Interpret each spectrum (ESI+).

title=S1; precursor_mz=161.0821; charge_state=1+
(161.082, 100%) (C8H9N4+ precursor);
(121.064, 75%);
(120.056, 65%) (C6H6N3+ (C2H3N lost));
(122.072, 41%) (C6H8N3+ (C2HN lost));
(134.071, 27%) (C7H8N3+ (HCN lost));
(93.045, 26%) (C5H5N2+ (C3H4N2 lost));
(81.045, 24%) (C4H5N2+ (C4H4N2 lost));
(136.087, 21%);
(123.079, 18%);
(82.053, 17%);
(80.037, 16%);
(79.030, 14%) (C4H3N2+ (C4H6N2 lost));
(138.066, 13%);
(95.061, 12%) (C5H7N2+ (C3H2N2 lost));
(119.061, 8%) (C7H7N2+ (CH2N2 lost));
(107.061, 8%) (C6H7N2+ (C2H2N2 lost));
(140.082, 7%);
(133.063, 6%)
END
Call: Composition C8H9N4+; not identified further. (p = 1.00). Retention time: 10.4 min.

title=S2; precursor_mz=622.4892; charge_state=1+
(309.278, 100%) (C20H37O2+);
(103.076, 30%) (C5H11O2+);
(310.282, 25%);
(147.101, 8%) (C7H15O3+);
(89.060, 4%);
(622.487, 3%) (C33H68NO9+ precursor);
(133.086, 3%);
(83.086, 3%);
(95.086, 2%)
END
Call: C33H68NO9+; most likely C33H64O9 as [M+NH4]+. No structure assigned. Likely class: Fatty Acyls. (p = 0.99). Retention time: 8.8 min.
Ranked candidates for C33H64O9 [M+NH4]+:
CCCCCCCCC=CCCCCCCCC(=O)OCCOCCOCCOCCOCCOCCOCCOC (in silico): 17%
other: 83%

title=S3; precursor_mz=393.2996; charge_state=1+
(259.242, 100%) (C19H31+);
(135.117, 45%) (C10H15+);
(260.245, 27%);
(177.164, 22%) (C13H21+);
(125.133, 13%) (C9H17+);
(149.132, 12%) (C11H17+);
(189.163, 8%) (C14H21+);
(109.101, 7%) (C8H13+);
(203.179, 6%) (C15H23+);
(123.117, 6%) (C9H15+);
(136.120, 6%);
(163.148, 5%) (C12H19+);
(83.086, 5%) (C6H11+);
(95.086, 4%) (C7H11+);
(287.236, 4%) (C20H31O+);
(178.167, 4%);
(121.101, 3%);
(133.101, 3%)
END
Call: C24H41O4+; most likely C24H40O4 as [M+H]+. No structure assigned. Likely class: Prenol lipids. (p = 0.97). Retention time: 8.0 min.

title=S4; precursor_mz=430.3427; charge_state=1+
(413.315, 100%) (C26H41N2O2+ (NH3 lost));
(149.071, 88%) (C8H9N2O+);
(430.344, 53%) (C26H44N3O2+ precursor);
(175.050, 42%) (C9H7N2O2+);
(414.319, 39%);
(387.337, 22%) (C25H43N2O+ (HNCO lost));
(103.076, 21%) (C5H11O2+);
(83.086, 20%) (C6H11+);
(89.060, 18%);
(245.128, 18%) (C14H17N2O2+);
(97.102, 17%) (C7H13+);
(166.100, 16%);
(231.112, 14%) (C13H15N2O2+);
(165.102, 13%) (C9H13N2O+);
(95.086, 12%) (C7H11+);
(123.092, 11%) (C7H11N2+);
(217.100, 11%) (C17H13+);
(133.086, 11%)
END
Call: C26H44N3O2+; most likely C26H43N3O2 as [M+H]+. No structure assigned. Likely class: Benzene and substituted derivatives. (p = 0.94). Retention time: 7.8 min.

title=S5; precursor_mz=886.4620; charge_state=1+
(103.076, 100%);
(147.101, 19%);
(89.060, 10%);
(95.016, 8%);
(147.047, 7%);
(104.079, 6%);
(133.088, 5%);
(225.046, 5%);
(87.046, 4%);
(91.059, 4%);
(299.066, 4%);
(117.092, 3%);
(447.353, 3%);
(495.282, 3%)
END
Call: No confident match or formula. Retention time: 10.8 min.

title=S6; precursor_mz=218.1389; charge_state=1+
(218.140, 100%) (C10H20NO4+ precursor);
(136.087, 62%);
(177.113, 61%) (C8H17O4+ (C2H3N lost));
(155.070, 57%);
(137.082, 56%) (C5H13O4+ (C5H7N lost));
(110.072, 52%);
(175.098, 44%) (C8H15O4+ (C2H5N lost));
(176.095, 37%);
(173.081, 37%);
(178.108, 37%) (C7H16NO4+ (C3H4 lost));
(109.076, 36%);
(161.082, 34%) (C7H13O4+ (C3H7N lost));
(134.071, 34%);
(202.109, 29%) (C9H16NO4+ (CH4 lost));
(111.044, 29%) (C6H7O2+);
(172.133, 29%) (C9H18NO2+ (CH2O2 lost));
(135.067, 28%) (C5H11O4+ (C5H9N lost));
(95.061, 27%)
END
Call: Ion formula probably C10H20NO4+. (p = 0.81). Retention time: 10.7 min.

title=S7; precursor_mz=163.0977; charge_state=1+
(163.098, 100%) (C8H11N4+ precursor);
(122.071, 87%) (C6H8N3+ (C2H3N lost));
(81.045, 39%) (C4H5N2+ (C4H6N2 lost));
(136.087, 38%) (C7H10N3+ (HCN lost));
(123.079, 28%);
(82.053, 26%);
(95.061, 17%) (C5H7N2+ (C3H4N2 lost));
(97.076, 11%) (C5H9N2+ (C3H2N2 lost));
(140.082, 11%);
(121.076, 11%) (C7H9N2+ (CH2N2 lost));
(83.061, 11%) (C4H7N2+ (C4H4N2 lost));
(124.087, 9%) (C6H10N3+ (C2HN lost));
(148.087, 7%);
(123.067, 7%) (C5H7N4+ (C3H4 lost));
(121.063, 7%);
(146.071, 6%) (C8H8N3+ (NH3 lost));
(120.056, 6%) (C6H6N3+ (C2H5N lost));
(107.061, 6%) (C6H7N2+ (C2H4N2 lost))
END
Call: Composition C8H11N4+; not identified further. (p = 1.00). Retention time: 10.1 min.

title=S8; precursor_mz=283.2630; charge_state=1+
(83.086, 100%) (C6H11+);
(97.102, 96%) (C7H13+);
(95.086, 90%) (C7H11+);
(135.117, 82%) (C10H15+);
(81.070, 80%) (C6H9+);
(247.242, 79%) (C18H31+ (2 H2O lost));
(121.101, 76%) (C9H13+);
(149.132, 69%) (C11H17+);
(85.102, 64%) (C6H13+);
(109.101, 59%) (C8H13+);
(107.086, 54%) (C8H11+);
(163.148, 51%);
(265.252, 42%) (C18H33O+ (H2O lost));
(97.065, 42%) (C6H9O+);
(93.070, 41%) (C7H9+);
(139.112, 39%) (C9H15O+);
(125.096, 38%) (C8H13O+);
(111.117, 36%) (C8H15+)
END
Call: Composition C18H35O2+; not identified further. (p = 1.00). Retention time: 7.7 min.

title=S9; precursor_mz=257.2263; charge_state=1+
(257.226, 100%) (C19H29+ precursor);
(175.148, 67%) (C13H19+ (C6H10 lost));
(123.117, 51%) (C9H15+);
(81.070, 42%) (C6H9+);
(133.101, 39%);
(147.117, 35%) (C11H15+);
(109.101, 32%) (C8H13+);
(135.117, 32%) (C10H15+);
(187.148, 32%) (C14H19+ (C5H10 lost));
(161.132, 29%) (C12H17+ (C7H12 lost));
(144.175, 22%);
(149.132, 19%) (C11H17+);
(95.086, 19%) (C7H11+);
(105.070, 19%) (C8H9+);
(201.164, 18%) (C15H21+ (C4H8 lost));
(119.086, 17%) (C9H11+);
(107.086, 14%) (C8H11+);
(111.117, 14%) (C8H15+)
END
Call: Composition C19H29+; not identified further. (p = 1.00). Retention time: 7.5 min.

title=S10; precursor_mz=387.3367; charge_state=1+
(123.092, 100%) (C7H11N2+);
(387.336, 55%) (C25H43N2O+ precursor);
(155.070, 12%);
(124.076, 11%) (C7H10NO+);
(106.065, 10%) (C7H8N+);
(149.071, 9%) (C8H9N2O+);
(124.095, 9%);
(108.068, 5%);
(173.081, 4%);
(217.107, 2%)
END
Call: C25H43N2O+; most likely C25H42N2O as [M+H]+. No structure assigned. Likely class: Benzene and substituted derivatives. (p = 0.96). Retention time: 7.9 min.

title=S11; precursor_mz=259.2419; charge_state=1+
(135.117, 100%) (C10H15+);
(177.164, 84%) (C13H21+ (C6H10 lost));
(259.242, 57%) (C19H31+ precursor);
(189.164, 52%) (C14H21+ (C5H10 lost));
(125.132, 34%) (C9H17+);
(149.132, 29%) (C11H17+);
(83.086, 21%) (C6H11+);
(109.101, 20%) (C8H13+);
(95.086, 16%) (C7H11+);
(107.086, 15%) (C8H11+);
(178.167, 15%);
(121.101, 15%) (C9H13+);
(163.148, 14%) (C12H19+ (C7H12 lost));
(136.120, 13%);
(155.070, 12%);
(123.117, 11%) (C9H15+);
(133.101, 11%);
(81.070, 11%) (C6H9+)
END
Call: Composition C19H31+; not identified further. (p = 0.99). Retention time: 7.9 min.

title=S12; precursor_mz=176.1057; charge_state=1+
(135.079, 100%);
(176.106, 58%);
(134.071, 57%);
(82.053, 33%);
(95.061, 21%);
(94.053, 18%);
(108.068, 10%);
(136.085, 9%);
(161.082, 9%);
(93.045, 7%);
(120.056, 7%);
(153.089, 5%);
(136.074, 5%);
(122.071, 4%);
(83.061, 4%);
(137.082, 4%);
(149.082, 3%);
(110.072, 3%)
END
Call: Not annotated. Retention time: 9.7 min.

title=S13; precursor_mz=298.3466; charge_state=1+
(298.346, 100%) (C20H44N+ precursor);
(186.221, 21%) (C12H28N+);
(187.225, 3%);
(103.076, 2%);
(102.128, 2%) (C6H16N+);
(89.060, 2%);
(123.092, 2%);
(104.079, 1%);
(95.086, 1%);
(85.102, 1%);
(133.086, 1%);
(81.070, 1%);
(97.102, 1%);
(83.086, 1%);
(214.253, 1%);
(90.064, 1%)
END
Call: Composition C20H44N+; not identified further. Likely class: Organonitrogen compounds. (p = 0.97). Retention time: 8.9 min.

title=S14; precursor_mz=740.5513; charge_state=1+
(309.278, 100%) (C20H37O2+);
(310.282, 24%);
(89.060, 19%) (C4H9O2+);
(103.076, 15%) (C5H11O2+);
(133.086, 13%);
(147.101, 3%);
(177.112, 3%);
(83.086, 3%);
(95.086, 2%);
(81.070, 2%);
(87.045, 2%)
END
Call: C38H78NO12+; most likely C38H74O12 as [M+NH4]+. No structure assigned. Likely class: Fatty Acyls. (p = 0.99). Retention time: 8.2 min.
Ranked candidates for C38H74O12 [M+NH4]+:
CCCCCCCCC=CCCCCCCCC(=O)OCCOCCOCCOCCOCCOCCOCCOCCOCCOCCO (in silico): 22%
other: 78%

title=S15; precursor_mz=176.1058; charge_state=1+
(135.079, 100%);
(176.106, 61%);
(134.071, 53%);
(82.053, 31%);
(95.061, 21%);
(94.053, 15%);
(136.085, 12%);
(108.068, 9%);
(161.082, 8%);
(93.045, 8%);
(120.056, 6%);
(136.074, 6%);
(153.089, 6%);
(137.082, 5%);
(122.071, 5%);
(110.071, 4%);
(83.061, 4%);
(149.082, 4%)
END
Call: Unassigned. Retention time: 10.4 min.

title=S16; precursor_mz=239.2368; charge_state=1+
(95.086, 100%) (C7H11+);
(81.070, 58%) (C6H9+);
(85.102, 53%) (C6H13+);
(109.101, 41%) (C8H13+);
(83.086, 35%) (C6H11+);
(97.102, 17%) (C7H13+);
(123.117, 12%) (C9H15+);
(96.089, 8%);
(82.074, 5%);
(85.065, 4%);
(137.132, 4%);
(110.105, 4%);
(89.060, 3%);
(200.237, 3%);
(86.105, 3%);
(111.117, 3%);
(84.089, 3%);
(79.055, 2%)
END
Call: Composition C16H31O+; not identified further. (p = 1.00). Retention time: 8.3 min.

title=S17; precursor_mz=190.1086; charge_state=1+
(149.082, 100%) (C7H9N4+ (C2H3N lost));
(190.108, 40%) (C9H12N5+ precursor);
(148.087, 29%) (C8H10N3+ (CH2N2 lost));
(107.061, 18%) (C6H7N2+ (C3H5N3 lost));
(110.072, 17%) (C5H8N3+ (C4H4N2 lost));
(150.089, 16%);
(108.056, 15%) (C5H6N3+ (C4H6N2 lost));
(80.050, 14%) (C5H6N+);
(124.087, 14%) (C6H10N3+ (C3H2N2 lost));
(122.071, 13%) (C6H8N3+ (C3H4N2 lost));
(173.082, 13%);
(163.097, 13%) (C8H11N4+ (HCN lost));
(109.076, 12%) (C6H9N2+ (C3H3N3 lost));
(150.102, 11%) (C8H12N3+ (CN2 lost));
(111.079, 9%);
(151.097, 8%) (C7H11N4+ (C2HN lost));
(175.098, 7%);
(95.061, 7%) (C5H7N2+ (C4H5N3 lost))
END
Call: Composition C9H12N5+; not identified further. (p = 0.97). Retention time: 10.6 min.

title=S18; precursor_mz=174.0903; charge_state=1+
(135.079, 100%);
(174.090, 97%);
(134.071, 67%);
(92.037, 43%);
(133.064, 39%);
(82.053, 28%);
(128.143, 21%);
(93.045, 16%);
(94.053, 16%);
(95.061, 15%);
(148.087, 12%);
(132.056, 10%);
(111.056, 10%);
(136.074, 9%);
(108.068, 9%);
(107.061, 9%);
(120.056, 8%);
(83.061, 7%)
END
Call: Not annotated. Retention time: 10.7 min.

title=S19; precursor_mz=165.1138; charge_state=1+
(124.087, 100%) (C6H10N3+ (C2H3N lost));
(148.087, 76%) (C8H10N3+ (NH3 lost));
(115.964, 74%);
(165.113, 70%) (C8H13N4+ precursor);
(107.061, 55%) (C6H7N2+ (C2H6N2 lost));
(125.082, 44%) (C5H9N4+ (C3H4 lost));
(142.969, 30%);
(133.975, 29%);
(116.972, 29%);
(83.061, 25%) (C4H7N2+ (C4H6N2 lost));
(109.076, 13%) (C6H9N2+ (C2H4N2 lost));
(122.071, 12%) (C6H8N3+ (C2H5N lost));
(123.093, 10%) (C7H11N2+ (CH2N2 lost));
(150.103, 9%);
(125.073, 9%);
(149.072, 9%);
(97.076, 7%) (C5H9N2+ (C3H4N2 lost));
(111.093, 6%) (C6H11N2+ (C2H2N2 lost))
END
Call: Composition C8H13N4+; not identified further. (p = 1.00). Retention time: 10.9 min.

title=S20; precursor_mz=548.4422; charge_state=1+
(431.326, 100%) (C26H43N2O3+);
(432.330, 37%);
(167.081, 26%) (C8H11N2O2+);
(413.316, 20%);
(149.071, 17%) (C8H9N2O+);
(83.086, 13%) (C6H11+);
(103.076, 11%) (C5H11O2+);
(387.337, 8%) (C25H43N2O+);
(414.319, 7%);
(513.405, 7%) (C32H53N2O3+ (H2O + NH3 lost));
(175.050, 6%) (C9H7N2O2+);
(123.092, 4%) (C7H11N2+);
(97.102, 4%) (C7H13+);
(245.128, 4%) (C14H17N2O2+);
(231.113, 4%);
(433.332, 4%);
(259.144, 3%);
(514.407, 3%)
END
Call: C32H58N3O4+; most likely C32H54N2O4 as [M+NH4]+. No structure assigned. (p = 0.91). Retention time: 8.6 min.

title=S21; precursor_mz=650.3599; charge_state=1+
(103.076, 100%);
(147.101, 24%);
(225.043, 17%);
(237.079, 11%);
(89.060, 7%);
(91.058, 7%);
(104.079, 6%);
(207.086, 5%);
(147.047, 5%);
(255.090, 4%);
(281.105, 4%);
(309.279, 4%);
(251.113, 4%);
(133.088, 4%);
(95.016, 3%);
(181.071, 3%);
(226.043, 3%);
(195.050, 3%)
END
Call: Unassigned. Retention time: 8.7 min.

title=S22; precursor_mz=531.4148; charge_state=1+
(431.326, 100%) (C26H43N2O3+);
(432.329, 35%);
(167.081, 25%) (C8H11N2O2+);
(149.071, 24%) (C8H9N2O+);
(413.316, 18%) (C26H41N2O2+);
(83.086, 16%) (C6H11+);
(307.262, 11%);
(175.050, 11%) (C9H7N2O2+);
(414.319, 6%);
(103.076, 5%) (C5H11O2+);
(95.086, 5%) (C7H11+);
(97.101, 4%) (C7H13+);
(123.092, 4%) (C7H11N2+);
(245.128, 4%);
(433.332, 4%);
(259.144, 3%);
(81.070, 3%);
(387.336, 3%)
END
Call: C32H55N2O4+; most likely C32H54N2O4 as [M+H]+. No structure assigned. (p = 0.90). Retention time: 8.4 min.

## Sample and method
Source: Homo sapiens
MS platform: Q Exactive
Study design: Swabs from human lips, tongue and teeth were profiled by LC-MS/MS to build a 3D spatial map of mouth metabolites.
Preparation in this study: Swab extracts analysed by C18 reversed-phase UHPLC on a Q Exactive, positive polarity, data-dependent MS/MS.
Material: mouth swab
Method: C18 RP-UHPLC, Q Exactive, positive mode
Project: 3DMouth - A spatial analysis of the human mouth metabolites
